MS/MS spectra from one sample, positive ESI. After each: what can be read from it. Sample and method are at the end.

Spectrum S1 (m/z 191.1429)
Peak: 55.0184 / 0.06 C3H3O+
Peak: 67.0546 / 0.10 C5H7+
Peak: 79.0544 / 0.11 C6H7+
Peak: 81.0701 / 0.10 C6H9+
Peak: 91.0543 / 0.13 C7H7+
Peak: 93.0700 / 0.21 C7H9+ (loss of C6H10O)
Peak: 97.0649 / 0.07 C6H9O+ (loss of C7H10)
Peak: 105.0700 / 0.19 C8H9+ (loss of C5H10O)
Peak: 107.0856 / 0.27 C8H11+ (loss of C5H8O)
Peak: 109.0648 / 0.09 C7H9O+ (loss of C6H10)
Peak: 117.0698 / 0.08 C9H9+ (loss of C4H10O)
Peak: 119.0856 / 0.25 C9H11+ (loss of C4H8O)
Peak: 121.1012 / 0.27
Peak: 129.0699 / 0.08 C10H9+ (loss of C3H10O)
Peak: 131.0855 / 0.39 C10H11+ (loss of C3H8O)
Peak: 133.1012 / 0.51
Peak: 135.0805 / 0.11 C9H11O+ (loss of C4H8)
Peak: 135.1168 / 0.22
Peak: 145.1012 / 0.58 C11H13+ (loss of C2H6O)
Peak: 147.1168 / 0.20 C11H15+ (loss of C2H4O)
Peak: 149.0961 / 0.20 C10H13O+ (loss of C3H6)
Peak: 149.1325 / 0.10 C11H17+ (loss of C2H2O)
Peak: 155.0856 / 0.08
Peak: 163.1118 / 1.00 C11H15O+ (loss of C2H4)
Peak: 173.0962 / 0.40
Peak: 173.1324 / 0.21 C13H17+ (loss of H2O)
Peak: 181.1224 / 0.06
Peak: 191.1425 / 0.14 C13H19O+ precursor
Result: Ion formula C13H19O+; adduct and structure open. Observed at 3.0 min.

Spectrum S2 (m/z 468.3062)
Peak: 95.0604 / 0.04
Peak: 110.0713 / 0.71 C5H8N3+
Peak: 156.0769 / 1.00 C6H10N3O2+
Peak: 180.1019 / 0.10 C10H14NO2+
Peak: 343.1653 / 0.05
Peak: 344.1732 / 0.23
Peak: 468.3075 / 0.43 C24H42N3O6+ precursor
Result: Ion C24H42N3O6+, likely [M+H]+ of C24H41N3O6; structure open. Observed at 3.0 min.

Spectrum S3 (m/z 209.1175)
Peak: 55.0183 / 0.19 C3H3O+
Peak: 67.0546 / 0.28 C5H7+
Peak: 71.0494 / 0.29 C4H7O+
Peak: 81.0700 / 0.26 C6H9+
Peak: 83.0493 / 0.59 C5H7O+
Peak: 93.0699 / 0.42 C7H9+
Peak: 99.0441 / 0.27 C5H7O2+
Peak: 99.0804 / 0.17 C6H11O+
Peak: 105.0699 / 0.23 C8H9+
Peak: 107.0855 / 0.28 C8H11+
Peak: 109.0648 / 0.48 C7H9O+
Peak: 109.1012 / 0.22 C8H13+
Peak: 111.0440 / 1.00 C6H7O2+ (loss of C6H10O)
Peak: 111.0804 / 0.46 C7H11O+ (loss of C5H6O2)
Peak: 119.0855 / 0.33 C9H11+ (loss of C3H6O3)
Peak: 121.1011 / 0.25
Peak: 131.0855 / 0.21 C10H11+ (loss of C2H6O3)
Peak: 133.1011 / 0.26
Peak: 135.1167 / 0.30
Peak: 145.1012 / 0.70 C11H13+ (loss of CH2O2 + H2O)
Peak: 149.0961 / 0.16 C10H13O+ (loss of C2H4O2)
Peak: 151.1117 / 0.24 C10H15O+ (loss of C2H2O2)
Peak: 153.1274 / 0.29 C10H17O+ (loss of C2O2)
Peak: 163.1118 / 0.86 C11H15O+ (loss of CH2O2)
Peak: 173.0961 / 0.17 C12H13O+ (loss of 2 H2O)
Peak: 181.1222 / 0.22 C11H17O2+ (loss of CO)
Peak: 191.1066 / 0.93 C12H15O2+ (loss of H2O)
Peak: 209.1171 / 0.20 C12H17O3+ precursor
Result: Ion formula C12H17O3+; adduct and structure open. Observed at 3.0 min.

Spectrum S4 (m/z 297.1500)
Peak: 71.0495 / 0.05 C4H7O+
Peak: 79.0544 / 0.05 C6H7+
Peak: 81.0700 / 0.08 C6H9+
Peak: 95.0855 / 0.05 C7H11+
Peak: 105.0699 / 0.05 C8H9+
Peak: 107.0491 / 0.24 C7H7O+
Peak: 109.0648 / 0.07 C7H9O+
Peak: 111.0803 / 0.05 C7H11O+
Peak: 117.0698 / 0.06 C9H9+
Peak: 123.0440 / 0.06 C7H7O2+
Peak: 125.0960 / 0.07 C8H13O+
Peak: 131.0491 / 0.32 C9H7O+
Peak: 132.0571 / 0.15 C9H8O+•
Peak: 133.0648 / 0.16 C9H9O+
Peak: 133.1011 / 0.05
Peak: 135.0803 / 0.06 C9H11O+
Peak: 147.0805 / 0.06 C10H11O+
Peak: 161.0961 / 0.12 C11H13O+
Peak: 162.1040 / 0.05
Peak: 199.0753 / 0.15 C13H11O2+ (loss of C6H10O)
Peak: 211.0754 / 1.00 C14H11O2+ (loss of C5H10O)
Peak: 212.0787 / 0.06
Peak: 223.0756 / 0.08 C15H11O2+ (loss of C4H10O)
Peak: 225.0911 / 0.41 C15H13O2+ (loss of C4H8O)
Peak: 237.0910 / 0.39 C16H13O2+ (loss of C3H8O)
Peak: 241.0859 / 0.17 C15H13O3+ (loss of C4H8)
Peak: 279.1372 / 0.59 C19H19O2+ (loss of H2O)
Peak: 280.1407 / 0.06
Result: Ion C19H21O3+, likely [M+H]+ of C19H20O3; structure open. Observed at 3.1 min.

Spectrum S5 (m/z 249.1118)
Peak: 55.0548 / 0.32 C4H7+
Peak: 81.0701 / 0.09 C6H9+
Peak: 93.0699 / 0.09 C7H9+
Peak: 95.0856 / 0.07 C7H11+
Peak: 99.0440 / 0.07 C5H7O2+
Peak: 105.0699 / 0.07 C8H9+
Peak: 107.0856 / 0.09 C8H11+
Peak: 109.0649 / 0.10 C7H9O+
Peak: 109.1012 / 0.09 C8H13+
Peak: 119.0856 / 0.09 C9H11+
Peak: 121.1012 / 0.07
Peak: 123.0919 / 0.11
Peak: 131.0855 / 0.07 C10H11+
Peak: 133.1012 / 0.11
Peak: 145.1012 / 0.13 C11H13+
Peak: 147.1169 / 0.05 C11H15+
Peak: 149.0962 / 0.05 C10H13O+
Peak: 153.0547 / 0.58 C8H9O3+ (loss of C6H8O)
Peak: 161.0961 / 0.10 C11H13O+ (loss of C3H4O3)
Peak: 165.0547 / 0.26 C9H9O3+ (loss of C5H8O)
Peak: 171.1168 / 0.08 C13H15+ (loss of CH2O4)
Peak: 189.0910 / 0.36 C12H13O2+ (loss of C2H4O2)
Peak: 189.1272 / 0.08
Peak: 191.1068 / 0.09 C12H15O2+ (loss of C2H2O2)
Peak: 203.1064 / 0.06 C13H15O2+ (loss of CH2O2)
Peak: 207.1017 / 1.00 C12H15O3+ (loss of C2H2O)
Peak: 231.1380 / 0.09
Peak: 249.1127 / 0.12 C14H17O4+ precursor
Result: Ion formula C14H17O4+; adduct and structure open. Observed at 3.1 min.

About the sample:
Organism or sample type: Homo sapiens
Mass spectrometer: Q Exactive
Preparation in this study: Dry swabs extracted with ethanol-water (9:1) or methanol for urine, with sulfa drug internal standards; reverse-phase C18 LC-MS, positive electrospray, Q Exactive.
Sample: extract: ethanol-water (9:1); method: C18 positive ESI, Q Exactive; clinical group: healthy; material: feces
Dataset: Amerindians UrbanizationGradient
Repository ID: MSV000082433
